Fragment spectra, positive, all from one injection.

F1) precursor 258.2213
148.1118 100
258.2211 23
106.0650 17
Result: The ion is C18H28N+. Retention time: 11.6 min.
Peak formulas, by exact mass: 258.2211 C18H28N+ precursor; 148.1118 C10H14N+; 106.0650 C7H8N+

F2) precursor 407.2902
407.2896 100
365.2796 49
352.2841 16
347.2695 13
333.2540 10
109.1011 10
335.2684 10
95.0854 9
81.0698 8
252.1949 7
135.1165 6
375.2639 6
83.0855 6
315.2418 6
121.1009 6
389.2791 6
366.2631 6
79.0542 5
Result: The ion is C23H39N2O4+. Retention time: 11.7 min.
Peak formulas, by exact mass: 407.2896 C23H39N2O4+ precursor; 389.2791 C23H37N2O3+; 375.2639 C22H35N2O3+; 366.2631 C21H36NO4+; 365.2796 C21H37N2O3+; 352.2841 C21H38NO3+; 347.2695 C21H35N2O2+; 335.2684 C20H35N2O2+; 333.2540 C20H33N2O2+; 315.2418 C20H31N2O+; 252.1949 C15H26NO2+; 135.1165 C10H15+; 121.1009 C9H13+; 109.1011 C8H13+; 95.0854 C7H11+; 83.0855 C6H11+; 81.0698 C6H9+; 79.0542 C6H7+

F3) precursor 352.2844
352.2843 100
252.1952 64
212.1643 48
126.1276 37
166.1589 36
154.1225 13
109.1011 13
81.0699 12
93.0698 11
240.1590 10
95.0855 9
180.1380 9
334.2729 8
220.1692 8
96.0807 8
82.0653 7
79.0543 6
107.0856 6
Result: The ion is C21H38NO3+. Retention time: 11.7 min.
Peak formulas, by exact mass: 352.2843 C21H38NO3+ precursor; 334.2729 C21H36NO2+; 252.1952 C15H26NO2+; 240.1590 C13H22NO3+; 220.1692 C14H22NO+; 212.1643 C12H22NO2+; 180.1380 C11H18NO+; 166.1589 C11H20N+; 154.1225 C9H16NO+; 126.1276 C8H16N+; 109.1011 C8H13+; 107.0856 C8H11+; 96.0807 C6H10N+; 95.0855 C7H11+; 93.0698 C7H9+; 82.0653 C5H8N+; 81.0699 C6H9+; 79.0543 C6H7+

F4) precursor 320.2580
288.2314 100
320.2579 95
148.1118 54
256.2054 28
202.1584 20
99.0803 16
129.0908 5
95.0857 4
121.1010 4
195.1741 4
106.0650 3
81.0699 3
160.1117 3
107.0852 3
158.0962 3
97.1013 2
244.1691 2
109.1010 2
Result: The ion is C20H34NO2+. Retention time: 11.7 min.
Peak formulas, by exact mass: 320.2579 C20H34NO2+ precursor; 288.2314 C19H30NO+; 256.2054 C18H26N+; 202.1584 C14H20N+; 148.1118 C10H14N+; 129.0908 C7H13O2+; 99.0803 C6H11O+; 95.0857 C7H11+

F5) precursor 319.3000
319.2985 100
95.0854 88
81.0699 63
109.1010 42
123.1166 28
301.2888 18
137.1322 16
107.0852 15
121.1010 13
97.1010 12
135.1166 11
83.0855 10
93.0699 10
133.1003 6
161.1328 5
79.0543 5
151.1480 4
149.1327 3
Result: The ion is C22H39O+. Class: Fatty Acyls. Retention time: 11.7 min.
Peak formulas, by exact mass: 319.2985 C22H39O+ precursor; 301.2888 C22H37+; 161.1328 C12H17+; 151.1480 C11H19+; 137.1322 C10H17+; 135.1166 C10H15+; 133.1003 C10H13+; 123.1166 C9H15+; 121.1010 C9H13+; 109.1010 C8H13+; 107.0852 C8H11+; 97.1010 C7H13+; 95.0854 C7H11+; 93.0699 C7H9+; 83.0855 C6H11+; 81.0699 C6H9+; 79.0543 C6H7+

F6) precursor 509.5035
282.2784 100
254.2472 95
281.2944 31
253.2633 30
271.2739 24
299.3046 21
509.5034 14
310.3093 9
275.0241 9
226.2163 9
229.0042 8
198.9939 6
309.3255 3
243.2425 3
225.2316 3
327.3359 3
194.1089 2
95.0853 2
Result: C32H65N2O2+; most likely C32H64N2O2 as [M+H]+. No structure assigned. Class: Fatty Acyls. Retention time: 11.7 min.
Peak formulas, by exact mass: 509.5034 C32H65N2O2+ precursor; 310.3093 C20H40NO+; 299.3046 C18H39N2O+; 282.2784 C18H36NO+; 281.2944 C18H37N2+; 271.2739 C16H35N2O+; 254.2472 C16H32NO+; 253.2633 C16H33N2+; 226.2163 C14H28NO+
Ranked candidates for C32H64N2O2 [M+H]+: N-[2-(tetradecanoylamino)ethyl]hexadecanamide, CCCCCCCCCCCCCCCC(=O)NCCNC(=O)CCCCCCCCCCCCC (50%); other (50%)

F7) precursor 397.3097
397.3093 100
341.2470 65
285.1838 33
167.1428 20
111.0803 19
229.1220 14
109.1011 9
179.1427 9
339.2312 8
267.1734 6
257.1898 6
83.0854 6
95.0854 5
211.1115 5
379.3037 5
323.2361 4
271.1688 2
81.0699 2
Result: Tentative composition C27H41O2+. Retention time: 11.8 min.
Peak formulas, by exact mass: 397.3093 C27H41O2+ precursor; 341.2470 C23H33O2+; 339.2312 C23H31O2+; 323.2361 C23H31O+; 285.1838 C19H25O2+; 267.1734 C19H23O+; 257.1898 C18H25O+; 229.1220 C15H17O2+; 211.1115 C15H15O+; 179.1427 C12H19O+; 167.1428 C11H19O+; 111.0803 C7H11O+; 109.1011 C8H13+; 95.0854 C7H11+; 83.0854 C6H11+

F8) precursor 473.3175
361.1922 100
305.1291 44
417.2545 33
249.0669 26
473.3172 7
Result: C29H46O3P+; most likely C29H45O3P as [M+H]+. No structure assigned. Class: Benzene and substituted derivatives. Retention time: 11.8 min.
Peak formulas, by exact mass: 473.3172 C29H46O3P+ precursor; 417.2545 C25H38O3P+; 361.1922 C21H30O3P+; 305.1291 C17H22O3P+; 249.0669 C13H14O3P+
Ranked candidates for C29H45O3P [M+H]+: CC(C)(C)c1ccc(OP(C)(=O)Oc2ccc(C(C)(C)C)cc2C(C)(C)C)c(C(C)(C)C)c1 (25%); bis(2,4-ditert-butylphenyl) methyl phosphite, COP(Oc1ccc(C(C)(C)C)cc1C(C)(C)C)Oc1ccc(C(C)(C)C)cc1C(C)(C)C (14%); Cc1cc(C(C)(C)C)c(OP(O)Oc2ccc(C(C)(C)C)cc2C(C)(C)C)c(C(C)(C)C)c1 (11%); other (50%)

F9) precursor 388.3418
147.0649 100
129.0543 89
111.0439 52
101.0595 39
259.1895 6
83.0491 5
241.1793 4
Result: The ion is C22H46NO4+. Class: Fatty Acyls. Retention time: 11.8 min.
Peak formulas, by exact mass: 259.1895 C14H27O4+; 147.0649 C6H11O4+; 129.0543 C6H9O3+; 111.0439 C6H7O2+; 101.0595 C5H9O2+; 83.0491 C5H7O+

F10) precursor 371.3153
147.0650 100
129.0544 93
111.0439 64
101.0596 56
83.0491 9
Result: [M+H]+ of Di(2-ethylhexyl) adipate (C22H42O4); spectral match. C(CCC)C(CC)COC(=O)CCCCC(=O)OCC(CC)CCCC. Belongs to Lipids and lipid-like molecules / Fatty Acyls. Retention time: 11.8 min.
Peak formulas, by exact mass: 147.0650 C6H11O4+; 129.0544 C6H9O3+; 111.0439 C6H7O2+; 101.0596 C5H9O2+; 83.0491 C5H7O+

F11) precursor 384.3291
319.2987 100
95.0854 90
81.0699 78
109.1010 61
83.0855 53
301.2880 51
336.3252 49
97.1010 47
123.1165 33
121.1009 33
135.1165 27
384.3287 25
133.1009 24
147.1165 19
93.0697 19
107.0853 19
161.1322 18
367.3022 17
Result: C23H46NOS+; most likely C23H45NOS as [M+H]+. No structure assigned. Retention time: 11.8 min.
Peak formulas, by exact mass: 384.3287 C23H46NOS+ precursor; 367.3022 C23H43OS+; 336.3252 C22H42NO+; 319.2987 C22H39O+; 301.2880 C22H37+; 161.1322 C12H17+; 147.1165 C11H15+; 135.1165 C10H15+; 133.1009 C10H13+; 123.1165 C9H15+; 121.1009 C9H13+; 109.1010 C8H13+; 107.0853 C8H11+; 97.1010 C7H13+; 95.0854 C7H11+; 93.0697 C7H9+; 83.0855 C6H11+; 81.0699 C6H9+

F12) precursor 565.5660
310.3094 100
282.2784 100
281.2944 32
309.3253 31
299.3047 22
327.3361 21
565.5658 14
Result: The ion is C36H73N2O2+. Class: Fatty Acyls. Retention time: 12.0 min.
Peak formulas, by exact mass: 565.5658 C36H73N2O2+ precursor; 327.3361 C20H43N2O+; 310.3094 C20H40NO+; 309.3253 C20H41N2+; 299.3047 C18H39N2O+; 282.2784 C18H36NO+; 281.2944 C18H37N2+

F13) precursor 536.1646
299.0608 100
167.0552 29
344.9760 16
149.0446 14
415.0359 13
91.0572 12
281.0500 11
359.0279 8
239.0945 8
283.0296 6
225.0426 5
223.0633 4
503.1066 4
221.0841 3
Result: Not annotated. Retention time: 12.0 min.

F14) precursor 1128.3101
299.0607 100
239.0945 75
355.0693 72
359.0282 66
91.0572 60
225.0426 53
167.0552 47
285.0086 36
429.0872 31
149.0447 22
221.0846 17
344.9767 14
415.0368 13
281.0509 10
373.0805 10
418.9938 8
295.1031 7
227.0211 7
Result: No confident match or formula. Retention time: 12.1 min.

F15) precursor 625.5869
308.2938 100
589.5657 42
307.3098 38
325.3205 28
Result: The ion is C38H77N2O4+. Class: Fatty Acyls. Retention time: 12.1 min.
Peak formulas, by exact mass: 589.5657 C38H73N2O2+; 325.3205 C20H41N2O+; 308.2938 C20H38NO+; 307.3098 C20H39N2+

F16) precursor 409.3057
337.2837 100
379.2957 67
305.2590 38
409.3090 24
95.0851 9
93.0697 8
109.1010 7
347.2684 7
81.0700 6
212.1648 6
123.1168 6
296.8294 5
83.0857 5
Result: Tentative composition C23H41N2O4+. Retention time: 12.2 min.
Peak formulas, by exact mass: 409.3090 C23H41N2O4+ precursor; 379.2957 C22H39N2O3+; 347.2684 C21H35N2O2+; 337.2837 C20H37N2O2+; 305.2590 C19H33N2O+; 212.1648 C12H22NO2+; 123.1168 C9H15+; 109.1010 C8H13+; 95.0851 C7H11+; 93.0697 C7H9+; 83.0857 C6H11+; 81.0700 C6H9+

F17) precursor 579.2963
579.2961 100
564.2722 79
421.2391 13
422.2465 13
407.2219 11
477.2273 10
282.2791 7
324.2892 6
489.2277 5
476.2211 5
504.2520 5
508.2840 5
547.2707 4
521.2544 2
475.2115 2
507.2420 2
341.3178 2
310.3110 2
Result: C35H39N4O4+; most likely C35H38N4O4 as [M+H]+. No structure assigned. Class: Tetrapyrroles and derivatives. Retention time: 12.3 min.
Peak formulas, by exact mass: 579.2961 C35H39N4O4+ precursor; 564.2722 C34H36N4O4+•; 547.2707 C34H35N4O3+; 508.2840 C34H38NO3+; 504.2520 C34H34NO3+; 489.2277 C31H29N4O2+; 477.2273 C30H29N4O2+; 476.2211 C32H30NO3+; 422.2465 C30H32NO+
Ranked candidates for C35H38N4O4 [M+H]+: CCC1=C(C)C2=NC1=CC1=C(C)C3=C(O)CC(=C4NC(=C(C)C5=NC(=C2)C(C(C)=O)=C5C)C(C)C4CCC(=O)OC)C3=N1 (13%); CCC(O)=C1C2=NC(=C1C)C=C1NC(=C3CC(=O)C4=C(C)C(=CC5=NC(=C2)C(C)=C5CC)N=C34)C(CCC(=O)OC)C1C (6%); other (81%)

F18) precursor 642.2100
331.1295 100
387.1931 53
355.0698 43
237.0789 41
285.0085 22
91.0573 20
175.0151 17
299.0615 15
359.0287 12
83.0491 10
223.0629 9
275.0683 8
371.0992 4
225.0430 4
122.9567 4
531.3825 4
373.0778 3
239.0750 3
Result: Unknown. Retention time: 12.3 min.

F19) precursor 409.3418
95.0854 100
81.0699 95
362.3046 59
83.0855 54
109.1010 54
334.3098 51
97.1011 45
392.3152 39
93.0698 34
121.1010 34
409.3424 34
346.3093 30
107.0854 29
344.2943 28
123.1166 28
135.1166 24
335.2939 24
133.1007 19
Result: The ion is C24H45N2O3+. Retention time: 12.4 min.
Peak formulas, by exact mass: 409.3424 C24H45N2O3+ precursor; 392.3152 C24H42NO3+; 362.3046 C23H40NO2+; 346.3093 C23H40NO+; 344.2943 C23H38NO+; 335.2939 C22H39O2+; 334.3098 C22H40NO+; 135.1166 C10H15+; 133.1007 C10H13+; 123.1166 C9H15+; 121.1010 C9H13+; 109.1010 C8H13+; 107.0854 C8H11+; 97.1011 C7H13+; 95.0854 C7H11+; 93.0698 C7H9+; 83.0855 C6H11+; 81.0699 C6H9+

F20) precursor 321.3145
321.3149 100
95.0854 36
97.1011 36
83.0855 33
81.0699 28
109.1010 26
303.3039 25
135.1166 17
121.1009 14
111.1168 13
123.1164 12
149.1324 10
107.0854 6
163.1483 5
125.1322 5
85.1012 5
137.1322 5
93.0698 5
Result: The ion is C22H41O+. Class: Fatty Acyls. Possibly formed in the source. Retention time: 12.4 min.
Peak formulas, by exact mass: 321.3149 C22H41O+ precursor; 303.3039 C22H39+; 163.1483 C12H19+; 149.1324 C11H17+; 137.1322 C10H17+; 135.1166 C10H15+; 125.1322 C9H17+; 123.1164 C9H15+; 121.1009 C9H13+; 111.1168 C8H15+; 109.1010 C8H13+; 107.0854 C8H11+; 97.1011 C7H13+; 95.0854 C7H11+; 93.0698 C7H9+; 85.1012 C6H13+; 83.0855 C6H11+; 81.0699 C6H9+

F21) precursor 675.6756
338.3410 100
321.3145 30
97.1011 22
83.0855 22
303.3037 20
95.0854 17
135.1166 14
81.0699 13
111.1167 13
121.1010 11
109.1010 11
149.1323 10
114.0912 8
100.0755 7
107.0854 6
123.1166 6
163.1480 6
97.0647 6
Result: The ion is C44H87N2O2+. Class: Fatty Acyls. Retention time: 12.4 min.
Peak formulas, by exact mass: 338.3410 C22H44NO+; 321.3145 C22H41O+; 303.3037 C22H39+; 163.1480 C12H19+; 149.1323 C11H17+; 135.1166 C10H15+; 123.1166 C9H15+; 121.1010 C9H13+; 114.0912 C6H12NO+; 111.1167 C8H15+; 109.1010 C8H13+; 107.0854 C8H11+; 100.0755 C5H10NO+; 97.1011 C7H13+; 97.0647 C6H9O+; 95.0854 C7H11+; 83.0855 C6H11+; 81.0699 C6H9+

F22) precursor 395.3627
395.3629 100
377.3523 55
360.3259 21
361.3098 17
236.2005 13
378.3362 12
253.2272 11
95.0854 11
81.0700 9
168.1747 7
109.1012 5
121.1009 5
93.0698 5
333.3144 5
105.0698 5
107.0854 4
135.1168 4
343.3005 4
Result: The ion is C24H47N2O2+. Retention time: 12.4 min.
Peak formulas, by exact mass: 395.3629 C24H47N2O2+ precursor; 378.3362 C24H44NO2+; 377.3523 C24H45N2O+; 360.3259 C24H42NO+; 333.3144 C23H41O+; 253.2272 C15H29N2O+; 236.2005 C15H26NO+; 168.1747 C11H22N+; 135.1168 C10H15+; 121.1009 C9H13+; 109.1012 C8H13+; 107.0854 C8H11+; 105.0698 C8H9+; 95.0854 C7H11+; 93.0698 C7H9+; 81.0700 C6H9+

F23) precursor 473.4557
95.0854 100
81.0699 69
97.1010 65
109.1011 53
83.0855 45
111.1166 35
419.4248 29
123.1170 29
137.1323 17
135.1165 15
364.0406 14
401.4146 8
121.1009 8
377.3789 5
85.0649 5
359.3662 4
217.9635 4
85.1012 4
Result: C29H61O4+; most likely C29H60O4 as [M+H]+. No structure assigned. Class: Fatty Acyls. Retention time: 12.5 min.
Peak formulas, by exact mass: 419.4248 C29H55O+; 401.4146 C29H53+; 359.3662 C26H47+; 137.1323 C10H17+; 135.1165 C10H15+; 123.1170 C9H15+; 121.1009 C9H13+; 111.1166 C8H15+; 109.1011 C8H13+; 97.1010 C7H13+; 95.0854 C7H11+; 85.0649 C5H9O+; 83.0855 C6H11+; 81.0699 C6H9+

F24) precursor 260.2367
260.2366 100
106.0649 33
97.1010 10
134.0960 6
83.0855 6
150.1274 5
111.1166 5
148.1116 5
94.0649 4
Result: The ion is C18H30N+. Retention time: 12.5 min.
Peak formulas, by exact mass: 260.2366 C18H30N+ precursor; 150.1274 C10H16N+; 148.1116 C10H14N+; 134.0960 C9H12N+; 111.1166 C8H15+; 106.0649 C7H8N+; 97.1010 C7H13+; 94.0649 C6H8N+; 83.0855 C6H11+

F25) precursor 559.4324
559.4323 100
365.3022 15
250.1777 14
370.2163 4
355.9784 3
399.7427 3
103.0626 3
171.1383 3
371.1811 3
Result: The ion is C33H60NaO5+. This ion alone may not settle the call. Retention time: 12.6 min.
Peak formulas, by exact mass: 559.4323 C33H60NaO5+ precursor; 365.3022 C21H42NaO3+; 171.1383 C10H19O2+

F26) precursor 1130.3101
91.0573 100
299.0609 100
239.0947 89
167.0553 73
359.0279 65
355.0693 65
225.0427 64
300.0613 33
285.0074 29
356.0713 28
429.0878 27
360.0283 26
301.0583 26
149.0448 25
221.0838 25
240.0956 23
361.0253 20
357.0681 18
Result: No annotation. Retention time: 12.6 min.

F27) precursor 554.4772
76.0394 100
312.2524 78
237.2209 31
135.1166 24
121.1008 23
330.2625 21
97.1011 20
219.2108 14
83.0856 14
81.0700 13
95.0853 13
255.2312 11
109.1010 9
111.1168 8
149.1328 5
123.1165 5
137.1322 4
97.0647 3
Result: The ion is C33H64NO5+. Class: Carboxylic acids and derivatives. Retention time: 12.6 min.
Peak formulas, by exact mass: 330.2625 C18H36NO4+; 312.2524 C18H34NO3+; 255.2312 C16H31O2+; 237.2209 C16H29O+; 219.2108 C16H27+; 149.1328 C11H17+; 137.1322 C10H17+; 135.1166 C10H15+; 123.1165 C9H15+; 121.1008 C9H13+; 111.1168 C8H15+; 109.1010 C8H13+; 97.1011 C7H13+; 95.0853 C7H11+; 83.0856 C6H11+; 81.0700 C6H9+; 76.0394 C2H6NO2+
